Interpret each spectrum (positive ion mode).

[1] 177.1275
strong (>30%): 135.117 [C10H15+ loss of C2H2O] 159.117 [C12H15+ loss of H2O] 177.128 [C12H17O+ (precursor)]
medium (5-30%): 59.050 [C3H7O+ loss of C9H10] 81.070 [C6H9+ loss of C6H8O] 91.055 [C7H7+ loss of C5H10O] 93.070 [C7H9+ loss of C5H8O] 95.086 [C7H11+ loss of C5H6O] 105.070 [C8H9+ loss of C4H8O] 107.086 [C8H11+ loss of C4H6O] 117.070 [C9H9+ loss of C3H8O] 119.086 [C9H11+ loss of C3H6O] 121.102 [C9H13+ loss of C3H4O] 131.086 [C10H11+ loss of C2H6O] 144.094 145.029 149.024 159.081
What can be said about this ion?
Ion formula C12H17O+; adduct and structure open. Eluted at 13.4 min.

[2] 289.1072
strong (>30%): 121.065 [C8H9O+ loss of C8H8O4] 149.060 [C9H9O2+ loss of C7H8O3]
medium (5-30%): 95.086 [C7H11+ loss of C9H6O5] 163.039 [C9H7O3+ loss of C7H10O2] 167.071 [C9H11O3+ loss of C7H6O2] 239.071 [C15H11O3+ loss of CH6O2] 243.102 [C15H15O3+ loss of CH2O2] 271.097 [C16H15O4+ loss of H2O]
weak (<5%): 69.071 [C5H9+] 81.071 83.086 93.071 [C7H9+ loss of C9H8O5] 97.102 109.102 121.101 195.066 [C10H11O4+ loss of C6H6O] 217.195 289.108 [C16H17O5+ (precursor)]
Annotation?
Ion C16H17O5+, likely [M+H]+ of C16H16O5; structure open. Eluted at 13.4 min.

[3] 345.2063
strong (>30%): 189.092 [C12H13O2+ loss of C9H16O2] 217.123 [C14H17O2+ loss of C7H12O2] 239.180 [C18H23+ loss of C3H6O4] 257.154 [C17H21O2+ loss of C4H8O2] 267.175 [C19H23O+ loss of C2H6O3] 285.186 [C19H25O2+ loss of C2H4O2]
medium (5-30%): 81.071 [C6H9+] 95.086 [C7H11+] 107.086 [C8H11+] 109.102 [C8H13+] 121.102 [C9H13+] 145.102 [C11H13+] 161.060 [C10H9O2+ loss of C11H20O2] 187.076 [C12H11O2+ loss of C9H18O2] 299.165 [C19H23O3+ loss of C2H6O] 299.202 [C20H27O2+ loss of CH2O2] 327.197 [C21H27O3+ loss of H2O] 345.209 [C21H29O4+ (precursor)]
What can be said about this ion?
Ion formula C21H29O4+; adduct and structure open. Eluted at 13.4 min.

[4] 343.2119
strong (>30%): 261.186 [C17H25O2+ loss of CH6O4] 289.181 [C18H25O3+ loss of 3 H2O]
medium (5-30%): 81.071 [C6H9+] 93.071 [C7H9+] 95.086 [C7H11+] 97.065 [C6H9O+] 107.086 [C8H11+] 109.102 [C8H13+] 111.081 [C7H11O+] 121.102 [C9H13+] 123.081 [C8H11O+] 133.101 [C10H13+] 145.101 [C11H13+ loss of C7H18O6] 149.096 [C10H13O+ loss of C8H18O5] 163.112 [C11H15O+ loss of C7H16O5] 243.175 [C17H23O+ loss of CH8O5] 279.196 [C17H27O3+ loss of CH2O2 + H2O] 307.192 [C18H27O4+ loss of 2 H2O]
What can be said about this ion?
Ion C18H31O6+, likely [M+H]+ of C18H30O6; structure open. Eluted at 13.4 min.

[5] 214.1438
strong (>30%): 84.082 [C5H10N+ loss of C6H10O3] 123.081 [C8H11O+ loss of C3H9NO2] 168.139 [C10H18NO+ loss of CH2O2] 214.144 [C11H20NO3+ (precursor)]
medium (5-30%): 57.034 [C3H5O+ loss of C8H15NO2] 57.071 [C4H9+ loss of C7H11NO3] 69.071 [C5H9+ loss of C6H11NO3] 85.065 [C5H9O+ loss of C6H11NO2] 95.086 [C7H11+ loss of C4H9NO3] 97.065 [C6H9O+ loss of C5H11NO2] 99.045 [C5H7O2+ loss of C6H13NO] 103.076 [C5H11O2+ loss of C6H9NO] 109.102 [C8H13+ loss of C3H7NO3] 115.076 [C6H11O2+ loss of C5H9NO] 130.087 [C6H12NO2+ loss of C5H8O] 155.107 [C9H15O2+ loss of C2H5NO] 181.123 196.135 [C11H18NO2+ loss of H2O]
Which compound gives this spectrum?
Ion C11H20NO3+, likely [M+H]+ of C11H19NO3; structure open. Eluted at 13.4 min.

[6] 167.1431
strong (>30%): 85.066 [C5H9O+ loss of C6H10] 107.086 [C8H11+ loss of C3H8O] 123.117 [C9H15+ loss of C2H4O] 167.143 [C11H19O+ (precursor)]
medium (5-30%): 79.055 [C6H7+ loss of C5H12O] 81.071 [C6H9+ loss of C5H10O] 83.086 [C6H11+ loss of C5H8O] 93.071 [C7H9+ loss of C4H10O] 95.086 [C7H11+ loss of C4H8O] 97.065 [C6H9O+ loss of C5H10] 109.065 [C7H9O+ loss of C4H10] 109.102 [C8H13+ loss of C3H6O] 121.065 121.102 [C9H13+ loss of C2H6O] 149.024 149.045 149.096 149.133 [C11H17+ loss of H2O]
Annotation?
Ion formula C11H19O+; adduct and structure open. Eluted at 13.5 min.

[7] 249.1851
strong (>30%): 57.071 [C4H9+ loss of C12H16O2] 137.060 [C8H9O2+ loss of C8H16]
medium (5-30%): 93.071 [C7H9+ loss of C9H16O2] 119.050 [C8H7O+ loss of C8H18O] 161.097 [C11H13O+ loss of C5H12O] 175.112 [C12H15O+ loss of C4H10O]
weak (<5%): 81.071 91.055 [C7H7+ loss of C9H18O2] 95.086 107.086 109.102 119.086 121.101 [C9H13+ loss of C7H12O2] 123.081 [C8H11O+ loss of C8H14O] 133.065 [C9H9O+ loss of C7H16O] 133.101 203.143 249.185 [C16H25O2+ (precursor)]
Annotation?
Ion C16H25O2+, likely [M+H]+ of C16H24O2; structure open. Eluted at 13.5 min.

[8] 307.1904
strong (>30%): 85.065 [C5H9O+] 93.071 [C7H9+] 131.086 [C10H11+ loss of C8H16O4] 145.102 [C11H13+ loss of C7H14O4] 149.096 [C10H13O+ loss of C8H14O3] 163.112 [C11H15O+ loss of C7H12O3] 167.107 [C10H15O2+ loss of C8H12O2] 191.107 [C12H15O2+ loss of C6H12O2] 209.118 [C12H17O3+ loss of C6H10O]
medium (5-30%): 71.050 [C4H7O+] 95.086 [C7H11+] 107.086 [C8H11+] 109.102 [C8H13+ loss of C10H14O4] 119.086 [C9H11+ loss of C9H16O4] 121.065 [C8H9O+ loss of C10H18O3] 121.102 [C9H13+ loss of C9H14O4] 227.128 [C12H19O4+ loss of C6H8] 289.181 [C18H25O3+ loss of H2O]
Which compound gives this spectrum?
Ion formula C18H27O4+; adduct and structure open. Eluted at 13.5 min.

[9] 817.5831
strong (>30%): 355.263 [C24H35O2+]
medium (5-30%): 105.070 [C8H9+] 145.101 [C11H13+] 147.117 [C11H15+] 159.117 [C12H15+] 161.133 [C12H17+] 173.133 [C13H17+] 199.148 [C15H19+] 213.164 [C16H21+] 319.242 [C24H31+] 337.253 [C24H33O+] 373.274 [C24H37O3+]
weak (<5%): 81.070 [C6H9+] 133.101 [C10H13+] 135.117 [C10H15+] 149.133 [C11H17+] 175.148 [C13H19+] 207.138 [C13H19O2+]
Best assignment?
Ion formula C48H81O10+; adduct and structure open. Likely class: Steroids and steroid derivatives. Eluted at 13.5 min.
Structure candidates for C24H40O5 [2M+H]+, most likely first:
- Muricholic acid, CC(CCC(=O)O)C1CCC2C3C(O)C(O)C4CC(O)CCC4(C)C3CCC12C 0.30
- not listed 0.70

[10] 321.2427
strong (>30%): 69.071 [C5H9+] 81.071 [C6H9+] 83.086 [C6H11+] 93.071 [C7H9+] 95.086 [C7H11+] 107.086 [C8H11+] 109.102 [C8H13+] 119.086 [C9H11+] 121.102 [C9H13+] 123.117 [C9H15+ loss of C11H18O3] 125.060 [C7H9O2+ loss of C13H24O] 135.081 [C9H11O+ loss of C11H22O2] 135.117 [C10H15+ loss of C10H18O3] 137.096 [C9H13O+ loss of C11H20O2] 147.117 [C11H15+ loss of C9H18O3] 149.133 [C11H17+ loss of C9H16O3] 153.091 [C9H13O2+ loss of C11H20O] 303.232 [C20H31O2+ loss of H2O]
Best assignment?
Ion formula C20H33O3+; adduct and structure open. Eluted at 13.5 min.

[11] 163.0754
strong (>30%): 117.070 [C9H9+ loss of CH2O2] 145.065 [C10H9O+ loss of H2O]
medium (5-30%): 57.071 73.066 89.060 163.076 [C10H11O2+ (precursor)]
weak (<5%): 55.055 101.097 105.034 107.071 107.086 115.055 121.065 121.102 146.068
What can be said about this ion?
Ion C10H11O2+, likely [M+H]+ of C10H10O2; structure open. Eluted at 13.5 min.

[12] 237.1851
strong (>30%): 137.096 [C9H13O+ loss of C6H12O] 159.117 [C12H15+ loss of C3H10O2] 177.128 [C12H17O+ loss of C3H8O] 179.107 [C11H15O2+ loss of C4H10] 195.175 [C13H23O+ loss of C2H2O]
medium (5-30%): 83.086 [C6H11+ loss of C9H14O2] 95.086 [C7H11+ loss of C8H14O2] 107.086 [C8H11+ loss of C7H14O2] 109.102 [C8H13+ loss of C7H12O2] 121.102 [C9H13+ loss of C6H12O2] 123.081 [C8H11O+ loss of C7H14O] 123.117 [C9H15+ loss of C6H10O2] 125.096 [C8H13O+ loss of C7H12O] 135.117 [C10H15+ loss of C5H10O2] 177.164 [C13H21+ loss of C2H4O2] 202.152 219.174 [C15H23O+ loss of H2O] 237.185 [C15H25O2+ (precursor)]
Which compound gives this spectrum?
Ion formula C15H25O2+; adduct and structure open. Eluted at 13.5 min.

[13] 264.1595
strong (>30%): 86.097 [C5H12N+ loss of C10H10O3] 105.070 [C8H9+ loss of C7H13NO3] 132.102 [C6H14NO2+ loss of C9H8O]
medium (5-30%): 218.154 [C14H20NO+ loss of CH2O2]
weak (<5%): 69.071 120.081 133.065 153.055 166.087
Which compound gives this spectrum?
Ion C15H22NO3+, likely [M+H]+ of C15H21NO3; structure open. Likely class: Carboxylic acids and derivatives. Eluted at 13.5 min.

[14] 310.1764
strong (>30%): 193.098 [C10H13N2O2+ loss of C5H11NO2] 264.171 [C14H22N3O2+ loss of CH2O2] 310.177 [C15H24N3O4+ (precursor)]
medium (5-30%): 81.071 [C6H9+] 93.071 [C7H9+] 95.086 [C7H11+] 107.086 [C8H11+] 109.102 [C8H13+] 121.102 [C9H13+ loss of C6H11N3O4] 123.081 [C8H11O+ loss of C7H13N3O3] 125.097 [C8H13O+ loss of C7H11N3O3] 179.082 [C9H11N2O2+ loss of C6H13NO2] 197.093 [C9H13N2O3+ loss of C6H11NO] 273.186 274.189 275.201 292.164
weak (<5%): 211.108 [C10H15N2O3+ loss of C5H9NO]
What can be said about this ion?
Ion C15H24N3O4+, likely [M+H]+ of C15H23N3O4; structure open. Likely class: Carboxylic acids and derivatives. Eluted at 13.5 min.

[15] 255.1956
strong (>30%): 121.102 [C9H13+ loss of C6H14O3] 137.096 [C9H13O+ loss of C6H14O2] 159.117 [C12H15+ loss of C3H12O3] 177.128 [C12H17O+ loss of C3H10O2] 179.107
medium (5-30%): 95.086 [C7H11+ loss of C8H16O3] 97.065 [C6H9O+ loss of C9H18O2] 107.086 [C8H11+ loss of C7H16O3] 109.102 [C8H13+ loss of C7H14O3] 117.055 [C5H9O3+ loss of C10H18] 119.086 [C9H11+ loss of C6H16O3] 123.081 [C8H11O+ loss of C7H16O2] 135.117 [C10H15+ loss of C5H12O3] 139.112 [C9H15O+ loss of C6H12O2] 195.175 [C13H23O+ loss of C2H4O2] 197.118 [C11H17O3+ loss of C4H10] 219.138 237.149
What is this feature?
Ion formula C15H27O3+; adduct and structure open. Eluted at 13.5 min.

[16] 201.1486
strong (>30%): 57.071 [C4H9+ loss of C7H12O3] 127.112 [C8H15O+ loss of C3H6O2] 201.149 [C11H21O3+ (precursor)]
medium (5-30%): 57.034 [C3H5O+ loss of C8H16O2] 67.055 [C5H7+ loss of C6H14O3] 89.060 103.076 [C5H11O2+ loss of C6H10O] 109.102 [C8H13+ loss of C3H8O3] 145.123 [C8H17O2+ loss of C3H4O]
weak (<5%): 55.055 69.071 81.071 83.086 95.086 101.060
Identity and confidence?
Ion formula C11H21O3+; adduct and structure open. Eluted at 13.5 min.

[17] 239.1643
strong (>30%): 123.081 [C8H11O+ loss of C6H12O2]
medium (5-30%): 101.060 [C5H9O2+ loss of C9H14O] 121.102 [C9H13+ loss of C5H10O3] 139.112 [C9H15O+ loss of C5H8O2] 163.112 [C11H15O+ loss of C3H8O2] 181.123 [C11H17O2+ loss of C3H6O] 203.144 [C14H19O+ loss of 2 H2O] 221.152
weak (<5%): 59.050 [C3H7O+ loss of C11H16O2] 81.071 93.070 95.086 [C7H11+ loss of C7H12O3] 105.034 [C7H5O+ loss of C7H18O2] 109.102 119.086 [C9H11+ loss of C5H12O3] 161.133 163.076 185.133
Best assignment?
Ion formula C14H23O3+; adduct and structure open. Eluted at 13.5 min.

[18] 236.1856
strong (>30%): 57.071 [C4H9+ loss of C7H17NO4] 127.112 [C8H15O+ loss of C3H11NO3] 201.149 [C11H21O3+ loss of H2O + NH3]
medium (5-30%): 109.102 [C8H13+ loss of C3H13NO4] 145.123 [C8H17O2+ loss of C3H9NO2] 179.107
weak (<5%): 57.035 67.055 [C5H7+ loss of C6H19NO4] 95.086 107.086 121.102 123.080 137.097 159.117 177.128 177.164 195.175 202.153
What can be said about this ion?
Ion formula C11H26NO4+; adduct and structure open. Eluted at 13.5 min.

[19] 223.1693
strong (>30%): 67.055 [C5H7+ loss of C9H16O2] 69.071 [C5H9+ loss of C9H14O2] 81.071 [C6H9+ loss of C8H14O2] 93.071 [C7H9+ loss of C7H14O2] 95.086 [C7H11+ loss of C7H12O2] 107.086 [C8H11+ loss of C6H12O2] 109.102 [C8H13+ loss of C6H10O2] 121.102 [C9H13+ loss of C5H10O2] 123.081 [C8H11O+ loss of C6H12O] 127.112 [C8H15O+ loss of C6H8O] 135.117 [C10H15+ loss of C4H8O2] 149.024 163.112 [C11H15O+ loss of C3H8O] 163.148 [C12H19+ loss of C2H4O2] 165.091 [C10H13O2+ loss of C4H10] 187.148 [C14H19+ loss of 2 H2O] 205.159 [C14H21O+ loss of H2O] 223.169 [C14H23O2+ (precursor)]
Best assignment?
Ion formula C14H23O2+; adduct and structure open. Eluted at 13.6 min.

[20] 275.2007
strong (>30%): 133.102 [C10H13+ loss of C8H14O2] 275.201 [C18H27O2+ (precursor)]
medium (5-30%): 67.055 [C5H7+] 81.071 [C6H9+ loss of C12H18O2] 91.055 [C7H7+ loss of C11H20O2] 93.070 [C7H9+ loss of C11H18O2] 95.086 [C7H11+ loss of C11H16O2] 105.070 [C8H9+ loss of C10H18O2] 107.050 [C7H7O+ loss of C11H20O] 107.086 [C8H11+ loss of C10H16O2] 117.070 [C9H9+ loss of C9H18O2] 119.086 [C9H11+ loss of C9H16O2] 121.102 [C9H13+ loss of C9H14O2] 131.086 [C10H11+ loss of C8H16O2] 145.101 [C11H13+ loss of C7H14O2] 147.117 [C11H15+ loss of C7H12O2] 159.117 [C12H15+ loss of C6H12O2] 257.190 [C18H25O+ loss of H2O]
Identity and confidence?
Ion formula C18H27O2+; adduct and structure open. Eluted at 13.6 min.

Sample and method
Sample origin: Mus musculus
MS platform: Q-Exactive
Study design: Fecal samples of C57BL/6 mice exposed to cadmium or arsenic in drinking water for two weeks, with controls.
Sample: medium: drinking water; time: 2 weeks exposure; material: feces; method: nanoLC Q-Exactive positive DDA; strain: C57BL/6
Data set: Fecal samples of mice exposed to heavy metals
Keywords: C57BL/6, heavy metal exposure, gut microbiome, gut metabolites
